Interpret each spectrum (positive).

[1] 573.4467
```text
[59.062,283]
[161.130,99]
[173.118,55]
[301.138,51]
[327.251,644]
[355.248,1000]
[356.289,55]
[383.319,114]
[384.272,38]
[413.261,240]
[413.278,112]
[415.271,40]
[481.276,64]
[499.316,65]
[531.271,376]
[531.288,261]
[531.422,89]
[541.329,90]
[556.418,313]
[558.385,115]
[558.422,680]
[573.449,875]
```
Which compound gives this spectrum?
Ion formula C31H61N2O7+; adduct and structure open. Another ion of the same compound would help confirm this. Estimated probability 0.97. Observed at 3.6 min.
Assigned peaks: m/z 301.138 C13H21N2O6+ | m/z 327.251 C19H35O4+ | m/z 355.248 C20H35O5+ | m/z 413.278 C22H39NO6+• | m/z 531.422 C30H59O7+ loss of CH2N2 | m/z 556.418 C31H58NO7+ loss of NH3 | m/z 573.449 C31H61N2O7+ (precursor)

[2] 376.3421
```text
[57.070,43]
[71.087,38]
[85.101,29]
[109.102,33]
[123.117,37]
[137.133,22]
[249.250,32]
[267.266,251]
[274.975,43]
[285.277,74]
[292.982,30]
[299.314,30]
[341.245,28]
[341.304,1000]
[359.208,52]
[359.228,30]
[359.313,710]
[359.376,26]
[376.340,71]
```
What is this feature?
Ion formula C21H46NO4+; adduct and structure open. Another ion of the same compound would help confirm this. Estimated probability 0.94. Observed at 3.8 min.
Assigned peaks: m/z 57.070 C4H9+ | m/z 285.277 C18H37O2+ loss of C3H9NO2 | m/z 341.304 C21H41O3+ loss of H2O + NH3 | m/z 359.313 C21H43O4+ loss of NH3 | m/z 376.340 C21H46NO4+ (precursor)

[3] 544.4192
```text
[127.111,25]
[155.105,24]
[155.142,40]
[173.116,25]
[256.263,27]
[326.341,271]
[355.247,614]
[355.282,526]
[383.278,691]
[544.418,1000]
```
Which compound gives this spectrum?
Ion formula C30H58NO7+; adduct and structure open. Estimated probability 0.96. Observed at 4.1 min.
Assigned peaks: m/z 155.142 C10H19O+ | m/z 326.341 C21H44NO+ | m/z 355.247 C20H35O5+ | m/z 355.282 C21H39O4+ | m/z 383.278 C22H39O5+ | m/z 544.418 C30H58NO7+ (precursor)

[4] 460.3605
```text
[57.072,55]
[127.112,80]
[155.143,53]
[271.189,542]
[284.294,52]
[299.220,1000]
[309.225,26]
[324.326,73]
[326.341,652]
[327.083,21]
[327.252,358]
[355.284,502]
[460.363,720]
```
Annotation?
Ion formula C25H50NO6+; adduct and structure open. Likely class: Glycerolipids. Estimated probability 1.00. Observed at 4.4 min.
Assigned peaks: m/z 127.112 C8H15O+ | m/z 155.143 C10H19O+ | m/z 271.189 C15H27O4+ | m/z 284.294 C18H38NO+ | m/z 299.220 C17H31O4+ | m/z 324.326 C21H42NO+ | m/z 326.341 C21H44NO+ | m/z 327.252 C19H35O4+ | m/z 355.284 C21H39O4+ | m/z 460.363 C25H50NO6+ (precursor)

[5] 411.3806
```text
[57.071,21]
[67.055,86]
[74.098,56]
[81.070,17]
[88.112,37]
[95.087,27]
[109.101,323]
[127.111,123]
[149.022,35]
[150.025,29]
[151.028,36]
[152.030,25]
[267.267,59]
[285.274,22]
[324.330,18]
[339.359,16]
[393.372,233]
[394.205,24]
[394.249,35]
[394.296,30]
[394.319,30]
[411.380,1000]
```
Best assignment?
Ion formula C26H51O3+; adduct and structure open. Estimated probability 1.00. Observed at 4.7 min.
Assigned peaks: m/z 67.055 C5H7+ | m/z 81.070 C6H9+ | m/z 109.101 C8H13+ | m/z 127.111 C8H15O+ | m/z 267.267 C18H35O+ | m/z 393.372 C26H49O2+ loss of H2O | m/z 411.380 C26H51O3+ (precursor)

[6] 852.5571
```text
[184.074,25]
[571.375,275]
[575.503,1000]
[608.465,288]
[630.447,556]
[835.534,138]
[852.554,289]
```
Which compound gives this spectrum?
Ion formula C43H83NO13P+; adduct and structure open. Likely class: Glycerophospholipids. Estimated probability 0.95. Observed at 5.3 min.
Assigned peaks: m/z 571.375 C31H56O7P+ | m/z 575.503 C37H67O4+ | m/z 608.465 C32H67NO7P+ | m/z 630.447 C34H65NO7P+ | m/z 835.534 C43H80O13P+ loss of NH3 | m/z 852.554 C43H83NO13P+ (precursor)

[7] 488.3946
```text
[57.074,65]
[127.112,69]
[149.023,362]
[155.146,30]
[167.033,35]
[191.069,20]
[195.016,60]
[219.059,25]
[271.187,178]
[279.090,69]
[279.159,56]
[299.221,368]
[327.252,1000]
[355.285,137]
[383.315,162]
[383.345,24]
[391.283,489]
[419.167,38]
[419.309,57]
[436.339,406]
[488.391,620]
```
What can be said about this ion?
Ion formula C27H54NO6+; adduct and structure open. Estimated probability 0.95. Observed at 5.3 min.
Assigned peaks: m/z 127.112 C8H15O+ | m/z 149.023 C8H5O3+ | m/z 299.221 C17H31O4+ | m/z 327.252 C19H35O4+ | m/z 355.285 C21H39O4+ | m/z 383.315 C23H43O4+ | m/z 436.339 C26H46NO4+ loss of CH8O2 | m/z 488.391 C27H54NO6+ (precursor)

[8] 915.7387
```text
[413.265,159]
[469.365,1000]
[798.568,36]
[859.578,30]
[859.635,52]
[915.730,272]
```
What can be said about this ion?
Ion formula C58H100NaO6+; adduct and structure open. Estimated probability 0.94. Observed at 5.6 min.
Assigned peaks: m/z 413.265 C24H38NaO4+ | m/z 915.730 C58H100NaO6+ (precursor)

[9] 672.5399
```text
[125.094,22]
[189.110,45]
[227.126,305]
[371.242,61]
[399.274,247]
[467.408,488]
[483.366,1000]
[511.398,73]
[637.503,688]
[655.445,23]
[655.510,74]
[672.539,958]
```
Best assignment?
Ion formula C38H74NO8+; adduct and structure open. Estimated probability 0.97. Observed at 5.8 min.
Assigned peaks: m/z 227.126 C12H19O4+ | m/z 371.242 C20H35O6+ | m/z 399.274 C22H39O6+ | m/z 467.408 C29H55O4+ | m/z 483.366 C28H51O6+ | m/z 511.398 C30H55O6+ | m/z 637.503 C38H69O7+ loss of H2O + NH3 | m/z 655.510 C38H71O8+ loss of NH3 | m/z 672.539 C38H74NO8+ (precursor)

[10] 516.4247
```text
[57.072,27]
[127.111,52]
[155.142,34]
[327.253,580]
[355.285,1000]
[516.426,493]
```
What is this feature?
Ion formula C29H58NO6+; adduct and structure open. Estimated probability 1.00. Observed at 6.0 min.
Assigned peaks: m/z 127.111 C8H15O+ | m/z 327.253 C19H35O4+ | m/z 355.285 C21H39O4+ | m/z 516.426 C29H58NO6+ (precursor)

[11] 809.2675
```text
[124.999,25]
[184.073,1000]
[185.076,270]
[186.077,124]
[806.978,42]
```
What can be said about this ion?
No annotation. Observed at 6.2 min.

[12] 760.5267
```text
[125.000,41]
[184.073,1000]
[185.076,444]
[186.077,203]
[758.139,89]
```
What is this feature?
ether phosphatidylcholine; PC O-36:8; C44H74NO7P; [M+H]+. Only the total of carbons and double bonds is known. Observed at 6.3 min.
Assigned peaks: m/z 125.000 C2H6O4P+ | m/z 184.073 C5H15NO4P+

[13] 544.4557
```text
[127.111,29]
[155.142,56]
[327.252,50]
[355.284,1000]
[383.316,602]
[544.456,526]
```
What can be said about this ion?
Ion formula C31H62NO6+; adduct and structure open. Estimated probability 1.00. Observed at 6.6 min.
Assigned peaks: m/z 155.142 C10H19O+ | m/z 327.252 C19H35O4+ | m/z 355.284 C21H39O4+ | m/z 383.316 C23H43O4+ | m/z 544.456 C31H62NO6+ (precursor)

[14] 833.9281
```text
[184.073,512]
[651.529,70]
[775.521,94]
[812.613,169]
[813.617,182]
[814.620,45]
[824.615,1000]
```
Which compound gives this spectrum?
Unassigned. Observed at 7.2 min.

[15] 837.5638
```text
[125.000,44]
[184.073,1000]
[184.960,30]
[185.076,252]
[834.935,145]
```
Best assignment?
Not annotated. Observed at 7.2 min.

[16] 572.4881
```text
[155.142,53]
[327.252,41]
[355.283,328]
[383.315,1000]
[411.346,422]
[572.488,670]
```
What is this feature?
[M+NH4]+ of TG 30:0, C33H62O6 (rule-based lipid annotation). Observed at 7.2 min.
Assigned peaks: m/z 155.142 C10H19O+ | m/z 327.252 C19H35O4+ | m/z 355.283 C21H39O4+ | m/z 383.315 C23H43O4+ | m/z 411.346 C25H47O4+ | m/z 572.488 C33H66NO6+ (precursor)

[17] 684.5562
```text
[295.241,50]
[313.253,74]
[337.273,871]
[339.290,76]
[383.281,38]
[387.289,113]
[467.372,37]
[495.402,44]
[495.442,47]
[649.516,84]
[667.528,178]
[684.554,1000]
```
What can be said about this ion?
Head-group and chain ions give diacylglycerol: DG 18:2_22:5, C43H70O5, [M+NH4]+. Observed at 7.5 min.
Assigned peaks: m/z 295.241 C22H31+ | m/z 313.253 C22H33O+ | m/z 337.273 C21H37O3+ | m/z 339.290 C21H39O3+ | m/z 387.289 C25H39O3+ | m/z 467.372 C28H51O5+ | m/z 495.402 C30H55O5+ | m/z 495.442 C31H59O4+ | m/z 649.516 C43H69O4+ loss of H2O + NH3 | m/z 667.528 C43H71O5+ loss of NH3 | m/z 684.554 C43H74NO5+ (precursor)

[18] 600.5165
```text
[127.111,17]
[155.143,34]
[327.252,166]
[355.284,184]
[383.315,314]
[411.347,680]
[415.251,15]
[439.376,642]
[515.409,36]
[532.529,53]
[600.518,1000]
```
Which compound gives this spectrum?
[M+NH4]+ of TG 32:0, C35H66O6 (rule-based lipid annotation). Observed at 7.8 min.
Assigned peaks: m/z 155.143 C10H19O+ | m/z 327.252 C19H35O4+ | m/z 355.284 C21H39O4+ | m/z 383.315 C23H43O4+ | m/z 411.347 C25H47O4+ | m/z 439.376 C27H51O4+ | m/z 600.518 C35H70NO6+ (precursor)

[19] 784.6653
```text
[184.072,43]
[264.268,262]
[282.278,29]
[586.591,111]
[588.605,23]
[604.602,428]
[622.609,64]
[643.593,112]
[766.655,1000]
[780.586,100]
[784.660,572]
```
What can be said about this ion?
Ion formula C46H90NO8+; adduct and structure open. Estimated probability 1.00. Observed at 8.0 min.
Assigned peaks: m/z 264.268 C18H34N+ | m/z 586.591 C40H76NO+ | m/z 604.602 C40H78NO2+ | m/z 622.609 C40H80NO3+ | m/z 766.655 C46H88NO7+ loss of H2O | m/z 784.660 C46H90NO8+ (precursor)

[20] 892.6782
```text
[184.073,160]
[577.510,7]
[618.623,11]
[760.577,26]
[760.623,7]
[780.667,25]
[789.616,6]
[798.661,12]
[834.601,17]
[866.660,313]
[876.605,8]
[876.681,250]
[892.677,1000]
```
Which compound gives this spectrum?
Level 3: PC 44:5 | C52H94NO8P | [M+H]+. Observed at 8.2 min.
Assigned peaks: m/z 184.073 C5H15NO4P+ | m/z 760.577 C49H79NO3P+ | m/z 834.601 C48H85NO8P+ loss of C4H10 | m/z 866.660 C50H93NO8P+ loss of C2H2 | m/z 892.677 C52H95NO8P+ (precursor)

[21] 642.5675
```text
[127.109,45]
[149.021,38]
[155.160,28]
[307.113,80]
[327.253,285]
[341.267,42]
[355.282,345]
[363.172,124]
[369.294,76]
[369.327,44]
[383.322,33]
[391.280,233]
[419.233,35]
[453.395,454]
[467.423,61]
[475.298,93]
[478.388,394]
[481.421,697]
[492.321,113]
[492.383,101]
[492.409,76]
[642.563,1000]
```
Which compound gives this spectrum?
Lipid: TG 35:0 (C38H72O6, [M+NH4]+). Only the total of carbons and double bonds is known. Observed at 8.6 min.
Assigned peaks: m/z 327.253 C19H35O4+ | m/z 341.267 C20H37O4+ | m/z 355.282 C21H39O4+ | m/z 453.395 C28H53O4+ | m/z 642.563 C38H76NO6+ (precursor)

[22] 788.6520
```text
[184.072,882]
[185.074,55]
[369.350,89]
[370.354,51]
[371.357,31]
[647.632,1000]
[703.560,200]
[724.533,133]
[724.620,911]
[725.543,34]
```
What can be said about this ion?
Ion formula C45H91NO7P+; adduct and structure open. Estimated probability 0.99. Observed at 8.8 min.
Assigned peaks: m/z 184.072 C5H15NO4P+ | m/z 369.350 C27H45+ | m/z 647.632 C43H83O3+ | m/z 703.560 C40H80O7P+ loss of C5H11N | m/z 724.620 C40H87NO7P+ loss of C5H4

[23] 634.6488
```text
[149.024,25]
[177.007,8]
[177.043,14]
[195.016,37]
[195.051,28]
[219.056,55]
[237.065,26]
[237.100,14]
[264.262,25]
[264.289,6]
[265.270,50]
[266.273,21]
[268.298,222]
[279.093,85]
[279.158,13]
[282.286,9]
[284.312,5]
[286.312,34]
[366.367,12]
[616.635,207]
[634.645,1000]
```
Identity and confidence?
Ion formula C42H84NO2+; adduct and structure open. Estimated probability 0.98. Observed at 9.0 min.
Assigned peaks: m/z 268.298 C18H38N+ | m/z 616.635 C42H82NO+ loss of H2O | m/z 634.645 C42H84NO2+ (precursor)

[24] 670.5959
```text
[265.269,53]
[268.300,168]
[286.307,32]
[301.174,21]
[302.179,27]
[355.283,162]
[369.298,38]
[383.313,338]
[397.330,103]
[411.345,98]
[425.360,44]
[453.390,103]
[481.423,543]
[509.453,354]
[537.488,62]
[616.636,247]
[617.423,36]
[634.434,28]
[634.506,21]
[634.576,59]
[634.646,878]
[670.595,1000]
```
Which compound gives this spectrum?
triacylglycerol; TG 37:0; C40H76O6; [M+NH4]+. Observed at 9.0 min.
Assigned peaks: m/z 268.300 C18H38N+ | m/z 355.283 C21H39O4+ | m/z 369.298 C22H41O4+ | m/z 383.313 C23H43O4+ | m/z 397.330 C24H45O4+ | m/z 411.345 C25H47O4+ | m/z 425.360 C26H49O4+ | m/z 481.423 C30H57O4+ | m/z 509.453 C32H61O4+ | m/z 537.488 C34H65O4+ | m/z 634.576 C40H76NO4+ loss of 2 H2O | m/z 670.595 C40H80NO6+ (precursor)

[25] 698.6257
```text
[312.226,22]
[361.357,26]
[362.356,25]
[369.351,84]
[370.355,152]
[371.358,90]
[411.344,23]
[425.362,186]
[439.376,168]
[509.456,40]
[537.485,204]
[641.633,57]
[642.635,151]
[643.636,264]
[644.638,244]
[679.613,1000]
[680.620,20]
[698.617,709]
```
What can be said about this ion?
[M+NH4]+ of TG 39:0, C42H80O6 (rule-based lipid annotation). Observed at 9.3 min.
Assigned peaks: m/z 369.351 C27H45+ | m/z 425.362 C26H49O4+ | m/z 439.376 C27H51O4+ | m/z 509.456 C32H61O4+ | m/z 537.485 C34H65O4+ | m/z 642.635 C40H84NO4+ loss of C2O2

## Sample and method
Organism or sample type: Mus musculus
Treatment: maternal Western diet plus BPA
Time: 10 months
Material: plasma
Title: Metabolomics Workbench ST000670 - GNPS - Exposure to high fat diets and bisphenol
